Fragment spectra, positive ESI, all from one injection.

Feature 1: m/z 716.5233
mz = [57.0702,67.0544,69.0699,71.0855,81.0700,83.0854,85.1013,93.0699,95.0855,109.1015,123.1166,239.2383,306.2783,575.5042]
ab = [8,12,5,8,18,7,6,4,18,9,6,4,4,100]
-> Fragments are those of a phosphatidylethanolamine. Mass fits PE 34:2, C39H74NO8P, as [M+H]+. RT 18.2 min. Energy setting: 32.

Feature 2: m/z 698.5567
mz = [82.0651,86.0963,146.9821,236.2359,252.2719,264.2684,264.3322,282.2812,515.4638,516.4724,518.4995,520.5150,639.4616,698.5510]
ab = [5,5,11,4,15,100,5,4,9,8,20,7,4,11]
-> Level 3: HexCer 18:1;O2/16:1 | C40H75NO8 | [M+H]+. RT 17.6 min. Energy setting: 32.

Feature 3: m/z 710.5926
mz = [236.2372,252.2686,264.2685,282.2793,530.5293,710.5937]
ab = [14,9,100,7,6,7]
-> Ion C42H80NO7+, likely [M+H-H2O]+ of C42H81NO8; structure open. RT 18.2 min. Energy setting: 32.

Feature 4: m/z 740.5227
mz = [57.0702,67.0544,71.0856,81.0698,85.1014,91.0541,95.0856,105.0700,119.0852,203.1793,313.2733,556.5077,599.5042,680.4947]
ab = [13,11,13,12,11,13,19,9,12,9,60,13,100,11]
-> Ion C41H75NO8P+, likely [M+H]+ of C41H74NO8P; structure open. RT 18.2 min. Energy setting: 32.

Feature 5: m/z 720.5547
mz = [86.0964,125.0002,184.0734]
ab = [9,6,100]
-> Composition C39H79NO8P+; not identified further. RT 18.2 min. Energy setting: 32.

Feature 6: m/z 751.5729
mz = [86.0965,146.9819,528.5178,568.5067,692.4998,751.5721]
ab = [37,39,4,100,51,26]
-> Ion C41H81N2NaO6P+, likely [M+Na]+ of C41H81N2O6P; structure open. RT 18.0 min. Energy setting: 32.

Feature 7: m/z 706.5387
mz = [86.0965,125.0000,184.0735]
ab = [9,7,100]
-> Level 3: PC 30:0 | C38H76NO8P | [M+H]+. RT 17.9 min. Energy setting: 32.

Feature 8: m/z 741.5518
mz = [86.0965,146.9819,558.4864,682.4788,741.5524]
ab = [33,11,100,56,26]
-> Assigned ions: 682.4788 C36H70NNaO7P+, 558.4864 C34H65NNaO3+, 146.9819 C2H5NaO4P+, 86.0965 C5H12N+. Ion C39H79N2NaO7P+, likely [M+Na]+ of C39H79N2O7P; structure open. Likely class: Sphingolipids. RT 17.6 min. Energy setting: 32.

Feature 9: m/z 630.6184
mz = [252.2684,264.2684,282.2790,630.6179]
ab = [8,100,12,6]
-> Head-group and chain ions give ceramide: Cer 18:1;O2/24:1, C42H81NO3, [M+H-H2O]+. RT 17.7 min. Energy setting: 32.

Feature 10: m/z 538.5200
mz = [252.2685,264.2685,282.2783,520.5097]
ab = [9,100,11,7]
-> Assigned ions: 264.2685 C18H34N+, 252.2685 C17H34N+. [M+H]+ of Cer 18:1;O2/16:0, C34H67NO3 (rule-based lipid annotation). RT 17.7 min. Energy setting: 32.

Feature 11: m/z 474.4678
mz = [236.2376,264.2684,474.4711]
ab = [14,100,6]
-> Ion C32H60NO+, likely [M+H-2H2O]+ of C32H63NO3; structure open. RT 17.7 min. Energy setting: 32.

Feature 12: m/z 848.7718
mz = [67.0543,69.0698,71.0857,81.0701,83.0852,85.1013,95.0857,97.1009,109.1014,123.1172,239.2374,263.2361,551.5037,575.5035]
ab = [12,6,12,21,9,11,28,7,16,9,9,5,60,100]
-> Fragments: 575.5035 C37H67O4+, 551.5037 C35H67O4+, 95.0857 C7H11+. Level 3: TG 50:2 | C53H98O6 | [M+NH4]+. Sum composition; the individual chains are not resolved. RT 18.0 min. Energy setting: 32.

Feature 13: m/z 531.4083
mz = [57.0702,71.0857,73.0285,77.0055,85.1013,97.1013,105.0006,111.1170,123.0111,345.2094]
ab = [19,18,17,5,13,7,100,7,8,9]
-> C30H58O5S, [M+H]+: CCCCCCCCCCCCOC(=O)CCSCCC(=O)OCCCCCCC(O)CCCCC or an isomer (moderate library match). Chain isomers are possible. RT 17.7 min. Energy setting: 32.

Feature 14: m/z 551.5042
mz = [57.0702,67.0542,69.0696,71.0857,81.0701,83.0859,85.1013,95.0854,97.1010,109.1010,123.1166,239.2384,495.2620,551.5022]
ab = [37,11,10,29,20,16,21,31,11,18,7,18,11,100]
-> Fragments: 109.1010 C8H13+, 95.0854 C7H11+, 85.1013 C6H13+, 81.0701 C6H9+, 71.0857 C5H11+, 57.0702 C4H9+. Composition C35H67O4+; not identified further. RT 18.0 min. Energy setting: 32.

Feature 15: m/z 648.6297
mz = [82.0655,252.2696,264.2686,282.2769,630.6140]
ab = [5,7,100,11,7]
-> Ion C42H82NO3+, likely [M+H]+ of C42H81NO3; structure open. RT 17.8 min. Energy setting: 32.

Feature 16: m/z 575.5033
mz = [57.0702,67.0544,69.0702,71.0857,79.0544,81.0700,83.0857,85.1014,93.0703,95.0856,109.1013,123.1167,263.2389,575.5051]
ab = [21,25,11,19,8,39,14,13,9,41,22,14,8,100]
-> Composition C37H67O4+; not identified further. Likely class: Glycerolipids. RT 18.2 min. Energy setting: 32.

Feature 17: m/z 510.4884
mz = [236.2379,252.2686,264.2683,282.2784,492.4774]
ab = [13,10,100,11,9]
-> [M+H]+ of Cer 18:1;O2/14:0, C32H63NO3 (rule-based lipid annotation). RT 17.7 min. Energy setting: 32.

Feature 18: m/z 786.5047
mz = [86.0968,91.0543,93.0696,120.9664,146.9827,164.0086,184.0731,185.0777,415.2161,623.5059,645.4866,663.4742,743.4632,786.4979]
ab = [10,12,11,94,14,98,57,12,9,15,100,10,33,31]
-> Main product ions: 743.4632 C41H69NaO8P+, 164.0086 C2H8NNaO4P+. Composition C43H74NNaO8P+; not identified further. Likely class: Glycerophospholipids. RT 18.1 min. Energy setting: 32.

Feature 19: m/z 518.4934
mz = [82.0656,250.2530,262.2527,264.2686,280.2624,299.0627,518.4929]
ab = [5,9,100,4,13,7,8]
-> Ion C34H64NO2+, likely [M+H-H2O]+ of C34H65NO3; structure open. RT 17.8 min. Energy setting: 32.

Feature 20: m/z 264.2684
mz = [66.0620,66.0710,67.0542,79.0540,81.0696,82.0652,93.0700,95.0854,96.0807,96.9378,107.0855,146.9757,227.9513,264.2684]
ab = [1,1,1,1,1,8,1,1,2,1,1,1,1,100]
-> Composition C18H34N+; not identified further. Possibly formed in the source. RT 18.2 min. Energy setting: 32.

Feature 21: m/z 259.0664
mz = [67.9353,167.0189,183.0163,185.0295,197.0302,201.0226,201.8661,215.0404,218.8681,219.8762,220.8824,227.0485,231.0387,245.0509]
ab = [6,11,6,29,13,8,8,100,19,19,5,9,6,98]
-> No confident match or formula. RT 18.0 min. Energy setting: 32.

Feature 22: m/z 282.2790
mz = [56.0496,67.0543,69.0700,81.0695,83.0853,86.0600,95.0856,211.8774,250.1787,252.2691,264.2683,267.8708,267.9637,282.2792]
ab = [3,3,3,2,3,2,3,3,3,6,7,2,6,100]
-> Composition C18H36NO+; not identified further. Possibly formed in the source. RT 18.2 min. Energy setting: 32.

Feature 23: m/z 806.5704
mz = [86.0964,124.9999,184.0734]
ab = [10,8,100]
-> phosphatidylcholine; PC 38:6; C46H80NO8P; [M+H]+. Sum composition; the individual chains are not resolved. RT 18.1 min. Energy setting: 32.

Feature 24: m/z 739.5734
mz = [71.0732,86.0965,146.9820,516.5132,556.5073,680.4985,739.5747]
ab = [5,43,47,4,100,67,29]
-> Ion C40H81N2NaO6P+, likely [M+Na]+ of C40H81N2O6P; structure open. RT 18.1 min. Energy setting: 32.

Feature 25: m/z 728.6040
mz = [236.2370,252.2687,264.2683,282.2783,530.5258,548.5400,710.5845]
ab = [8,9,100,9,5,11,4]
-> Fragment formulas: 548.5400 C36H70NO2+, 264.2683 C18H34N+, 252.2687 C17H34N+. HexCer 18:1;O2/18:0, C42H81NO8, [M+H]+; hexosylceramide by its class-specific fragments. RT 18.2 min. Energy setting: 32.

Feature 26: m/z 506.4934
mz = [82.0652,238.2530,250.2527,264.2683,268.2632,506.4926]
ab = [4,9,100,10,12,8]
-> Main product ions: 268.2632 C17H34NO+, 250.2527 C17H32N+. Ion C33H64NO2+, likely [M+H-H2O]+ of C33H65NO3; structure open. RT 18.0 min. Energy setting: 32.

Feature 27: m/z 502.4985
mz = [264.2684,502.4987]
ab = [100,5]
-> Ion C34H64NO+, likely [M+H-2H2O]+ of C34H67NO3; structure open. RT 17.8 min. Energy setting: 32.

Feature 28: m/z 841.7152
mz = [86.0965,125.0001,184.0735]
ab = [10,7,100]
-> Assigned ions: 184.0735 C5H15NO4P+, 125.0001 C2H6O4P+, 86.0965 C5H12N+. SM 44:2;O2, C49H97N2O6P, [M+H]+; sphingomyelin by its class-specific fragments. RT 18.0 min. Energy setting: 32.

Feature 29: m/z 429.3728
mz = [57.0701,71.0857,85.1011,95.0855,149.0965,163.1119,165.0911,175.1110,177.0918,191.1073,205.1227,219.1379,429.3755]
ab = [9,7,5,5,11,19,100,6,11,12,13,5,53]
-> Assigned ions: 205.1227 C13H17O2+, 191.1073 C12H15O2+, 177.0918 C11H13O2+, 165.0911 C10H13O2+, 163.1119 C11H15O+, 149.0965 C10H13O+. Composition C29H49O2+; not identified further. Likely class: Prenol lipids. RT 17.7 min. Energy setting: 32.

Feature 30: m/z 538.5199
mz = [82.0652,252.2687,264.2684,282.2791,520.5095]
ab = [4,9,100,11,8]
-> Peaks explained: 520.5095 C34H66NO2+, 282.2791 C18H36NO+, 264.2684 C18H34N+, 252.2687 C17H34N+. Head-group and chain ions give ceramide: Cer 18:1;O2/16:0, C34H67NO3, [M+H]+. RT 18.2 min. Energy setting: 32.

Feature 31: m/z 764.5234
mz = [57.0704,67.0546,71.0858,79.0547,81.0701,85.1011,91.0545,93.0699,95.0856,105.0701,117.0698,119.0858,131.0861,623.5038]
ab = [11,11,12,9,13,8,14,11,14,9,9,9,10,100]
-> Main product ions: 95.0856 C7H11+, 91.0545 C7H7+. Composition C43H75NO8P+; not identified further. RT 18.1 min. Energy setting: 32.

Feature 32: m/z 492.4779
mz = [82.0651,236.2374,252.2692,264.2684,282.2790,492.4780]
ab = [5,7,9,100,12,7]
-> Level 3: Cer 18:1;O2/14:0 | C32H63NO3 | [M+H-H2O]+. RT 17.7 min. Energy setting: 32.

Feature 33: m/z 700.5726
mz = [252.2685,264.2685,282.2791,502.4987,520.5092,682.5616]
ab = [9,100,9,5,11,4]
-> hexosylceramide; HexCer 18:1;O2/16:0; C40H77NO8; [M+H]+. RT 17.7 min. Energy setting: 32.

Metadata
Organism: Homo sapiens
Acquired on: Thermo Q Exactive HF-X Orbitrap
Study design: Pilot study testing the feasibility of untargeted metabolomics on human seminal plasma from a cohort on environmental effects on sperm and development. Samples are grouped by semen quality and live birth outcome, alongside NIST plasma reference material and pooled QC samples.
Birth outcome: Live birth
Material: seminal plasma
Clinical group: normal semen quality
This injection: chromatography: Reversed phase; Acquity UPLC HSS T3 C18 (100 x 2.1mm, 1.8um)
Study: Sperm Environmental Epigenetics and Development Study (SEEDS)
